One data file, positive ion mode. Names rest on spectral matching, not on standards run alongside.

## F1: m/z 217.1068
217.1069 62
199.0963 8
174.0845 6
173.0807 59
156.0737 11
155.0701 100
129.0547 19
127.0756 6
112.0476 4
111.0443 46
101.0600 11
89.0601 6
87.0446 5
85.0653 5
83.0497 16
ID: The ion is C10H17O5+. May be an in-source fragment. RT 3 s.
Assigned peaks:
83.0497 C5H7O+
85.0653 C5H9O+
87.0446 C4H7O2+
89.0601 C4H9O2+
101.0600 C5H9O2+
111.0443 C6H7O2+
127.0756 C7H11O2+
129.0547 C6H9O3+
155.0701 C8H11O3+
173.0807 C8H13O4+
199.0963 C10H15O4+
217.1069 precursor

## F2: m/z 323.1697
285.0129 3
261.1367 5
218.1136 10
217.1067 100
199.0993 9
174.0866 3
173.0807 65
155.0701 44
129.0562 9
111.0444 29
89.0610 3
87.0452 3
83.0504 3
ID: The ion is C14H27O8+. RT 4 s.
Assigned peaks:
111.0444 C6H7O2+
129.0562 C6H9O3+
155.0701 C8H11O3+
173.0807 C8H13O4+
217.1067 C10H17O5+
261.1367 C12H21O6+

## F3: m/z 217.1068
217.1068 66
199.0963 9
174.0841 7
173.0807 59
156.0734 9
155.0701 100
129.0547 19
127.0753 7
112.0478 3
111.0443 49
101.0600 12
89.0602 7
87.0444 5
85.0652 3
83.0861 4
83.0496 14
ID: The ion is C10H17O5+. May be an in-source fragment. RT 8 s.
Assigned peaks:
83.0496 C5H7O+
87.0444 C4H7O2+
89.0602 C4H9O2+
101.0600 C5H9O2+
111.0443 C6H7O2+
127.0753 C7H11O2+
129.0547 C6H9O3+
155.0701 C8H11O3+
173.0807 C8H13O4+
199.0963 C10H15O4+
217.1068 precursor

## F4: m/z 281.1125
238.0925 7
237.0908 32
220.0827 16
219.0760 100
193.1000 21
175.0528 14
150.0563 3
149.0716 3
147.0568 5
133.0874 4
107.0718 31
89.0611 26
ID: Unassigned. RT 9 s.

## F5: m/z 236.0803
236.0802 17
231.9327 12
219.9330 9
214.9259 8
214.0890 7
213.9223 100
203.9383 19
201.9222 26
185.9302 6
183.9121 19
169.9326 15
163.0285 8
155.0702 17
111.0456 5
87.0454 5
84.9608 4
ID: Unknown. RT 15 s.

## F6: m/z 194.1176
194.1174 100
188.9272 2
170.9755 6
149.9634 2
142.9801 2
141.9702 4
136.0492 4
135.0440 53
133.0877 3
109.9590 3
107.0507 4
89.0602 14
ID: The ion is C11H16NO2+. RT 16 s.
Assigned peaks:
107.0507 C7H7O+
135.0440 C8H7O2+
194.1174 precursor

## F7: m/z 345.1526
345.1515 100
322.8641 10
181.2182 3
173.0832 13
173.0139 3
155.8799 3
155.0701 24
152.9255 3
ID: No confident match or formula. RT 16 s.

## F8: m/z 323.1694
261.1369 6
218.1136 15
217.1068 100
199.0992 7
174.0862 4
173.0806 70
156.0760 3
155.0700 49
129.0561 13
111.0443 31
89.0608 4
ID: The ion is C14H27O8+. Likely class: Fatty Acyls. RT 16 s.
Assigned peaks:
111.0443 C6H7O2+
129.0561 C6H9O3+
155.0700 C8H11O3+
173.0806 C8H13O4+
217.1068 C10H17O5+
261.1369 C12H21O6+

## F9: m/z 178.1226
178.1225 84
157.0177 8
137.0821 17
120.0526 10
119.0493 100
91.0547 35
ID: The ion is C11H16NO+. RT 19 s.
Assigned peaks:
91.0547 C7H7+
119.0493 C8H7O+
178.1225 precursor

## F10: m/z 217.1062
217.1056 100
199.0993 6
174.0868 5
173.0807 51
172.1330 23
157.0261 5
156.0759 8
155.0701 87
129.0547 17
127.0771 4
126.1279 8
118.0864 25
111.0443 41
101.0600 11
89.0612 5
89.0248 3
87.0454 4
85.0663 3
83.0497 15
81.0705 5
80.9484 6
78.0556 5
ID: Unknown. RT 19 s.

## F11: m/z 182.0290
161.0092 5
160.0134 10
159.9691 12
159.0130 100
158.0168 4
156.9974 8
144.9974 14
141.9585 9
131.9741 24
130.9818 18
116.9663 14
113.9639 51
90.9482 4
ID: Unassigned. RT 21 s.

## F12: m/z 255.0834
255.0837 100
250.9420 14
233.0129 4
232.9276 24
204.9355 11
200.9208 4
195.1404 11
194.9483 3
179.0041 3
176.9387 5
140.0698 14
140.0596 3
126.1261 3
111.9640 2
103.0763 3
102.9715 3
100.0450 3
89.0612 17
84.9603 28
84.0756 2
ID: Unassigned. RT 21 s.

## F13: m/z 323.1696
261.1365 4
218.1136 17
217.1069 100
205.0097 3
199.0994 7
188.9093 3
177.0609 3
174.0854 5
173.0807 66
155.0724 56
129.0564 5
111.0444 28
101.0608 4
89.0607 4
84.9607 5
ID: The ion is C14H27O8+. RT 23 s.
Assigned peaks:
89.0607 C4H9O2+
101.0608 C5H9O2+
111.0444 C6H7O2+
129.0564 C6H9O3+
155.0724 C8H11O3+
173.0807 C8H13O4+
217.1069 C10H17O5+
261.1365 C12H21O6+

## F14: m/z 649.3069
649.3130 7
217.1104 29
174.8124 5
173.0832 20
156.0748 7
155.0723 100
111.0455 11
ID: Unassigned. RT 24 s.

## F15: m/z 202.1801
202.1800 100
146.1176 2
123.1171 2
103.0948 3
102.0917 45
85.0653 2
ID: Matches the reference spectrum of 4-Hydroxy-1-(2-hydroxyethyl)-2,2,6,6-tetramethylpiperidine. Formula C11H23NO2, ion [M+H]+, structure CC1(C)CC(O)CC(C)(C)N1CCO. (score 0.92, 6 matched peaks). RT 24 s.
Assigned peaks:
85.0653 C5H9O+
102.0917 C5H12NO+
123.1171 C9H15+
146.1176 C7H16NO2+
202.1800 precursor

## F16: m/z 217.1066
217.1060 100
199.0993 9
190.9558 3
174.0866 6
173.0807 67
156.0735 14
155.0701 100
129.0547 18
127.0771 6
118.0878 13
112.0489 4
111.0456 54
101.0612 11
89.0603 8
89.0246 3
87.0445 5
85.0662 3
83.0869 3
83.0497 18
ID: The ion is C10H17O5+. RT 25 s.
Assigned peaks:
83.0497 C5H7O+
87.0445 C4H7O2+
89.0603 C4H9O2+
101.0612 C5H9O2+
111.0456 C6H7O2+
127.0771 C7H11O2+
129.0547 C6H9O3+
155.0701 C8H11O3+
173.0807 C8H13O4+
199.0993 C10H15O4+
217.1060 precursor

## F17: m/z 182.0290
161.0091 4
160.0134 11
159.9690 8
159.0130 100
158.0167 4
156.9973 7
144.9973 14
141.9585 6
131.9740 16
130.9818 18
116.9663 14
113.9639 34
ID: No confident match or formula. RT 26 s.

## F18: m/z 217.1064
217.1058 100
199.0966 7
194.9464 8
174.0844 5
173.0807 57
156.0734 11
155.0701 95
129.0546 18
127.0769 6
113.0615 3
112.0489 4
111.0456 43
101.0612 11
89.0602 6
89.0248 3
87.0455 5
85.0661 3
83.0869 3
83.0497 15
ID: Not annotated. RT 31 s.

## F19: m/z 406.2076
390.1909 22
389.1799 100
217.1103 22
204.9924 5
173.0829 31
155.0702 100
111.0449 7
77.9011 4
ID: The ion is C18H32NO9+. RT 32 s.
Assigned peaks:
111.0449 C6H7O2+
155.0702 C8H11O3+
173.0829 C8H13O4+
389.1799 C18H29O9+

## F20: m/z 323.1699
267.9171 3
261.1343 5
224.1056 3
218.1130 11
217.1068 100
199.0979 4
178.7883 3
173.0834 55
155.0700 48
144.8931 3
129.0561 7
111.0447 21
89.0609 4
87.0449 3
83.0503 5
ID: The ion is C14H27O8+. RT 32 s.
Assigned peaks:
83.0503 C5H7O+
89.0609 C4H9O2+
111.0447 C6H7O2+
129.0561 C6H9O3+
155.0700 C8H11O3+
173.0834 C8H13O4+
217.1068 C10H17O5+
261.1343 C12H21O6+

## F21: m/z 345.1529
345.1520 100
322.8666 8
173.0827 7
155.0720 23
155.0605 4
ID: Ion C14H26NaO8+, likely [M+Na]+ of C14H26O8; structure open. This ion alone may not settle the call. RT 34 s.
Assigned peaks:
155.0720 C8H11O3+
173.0827 C8H13O4+
345.1520 precursor

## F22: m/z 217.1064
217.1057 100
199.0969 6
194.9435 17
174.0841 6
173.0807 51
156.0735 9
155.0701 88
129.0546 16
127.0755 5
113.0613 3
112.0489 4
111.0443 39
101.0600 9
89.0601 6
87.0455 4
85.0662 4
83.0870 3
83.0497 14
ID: Not annotated. RT 36 s.

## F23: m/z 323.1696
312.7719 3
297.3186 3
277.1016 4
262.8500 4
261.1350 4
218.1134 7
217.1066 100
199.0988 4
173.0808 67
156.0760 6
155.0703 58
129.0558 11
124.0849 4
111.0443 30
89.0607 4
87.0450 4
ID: The ion is C14H27O8+. RT 38 s.
Assigned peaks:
89.0607 C4H9O2+
111.0443 C6H7O2+
129.0558 C6H9O3+
155.0703 C8H11O3+
173.0808 C8H13O4+
217.1066 C10H17O5+
261.1350 C12H21O6+

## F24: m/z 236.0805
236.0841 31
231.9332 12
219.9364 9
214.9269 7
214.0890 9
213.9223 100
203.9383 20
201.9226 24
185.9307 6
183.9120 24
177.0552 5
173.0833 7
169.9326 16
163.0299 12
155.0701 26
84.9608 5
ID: Unassigned. RT 41 s.

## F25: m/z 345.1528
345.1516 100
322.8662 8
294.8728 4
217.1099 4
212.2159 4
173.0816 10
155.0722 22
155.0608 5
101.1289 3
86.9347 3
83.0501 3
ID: Ion C14H26NaO8+, likely [M+Na]+ of C14H26O8; structure open. This ion alone may not settle the call. RT 43 s.
Assigned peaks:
83.0501 C5H7O+
155.0722 C8H11O3+
173.0816 C8H13O4+
217.1099 C10H17O5+
345.1516 precursor

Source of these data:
Source: Homo sapiens
Instrument: Q Exactive
Preparation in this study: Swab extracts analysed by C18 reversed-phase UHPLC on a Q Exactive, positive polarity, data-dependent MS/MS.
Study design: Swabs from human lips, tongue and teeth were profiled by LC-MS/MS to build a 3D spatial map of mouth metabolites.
Material: mouth swab
Method: C18 RP-UHPLC, Q Exactive, positive mode
Study: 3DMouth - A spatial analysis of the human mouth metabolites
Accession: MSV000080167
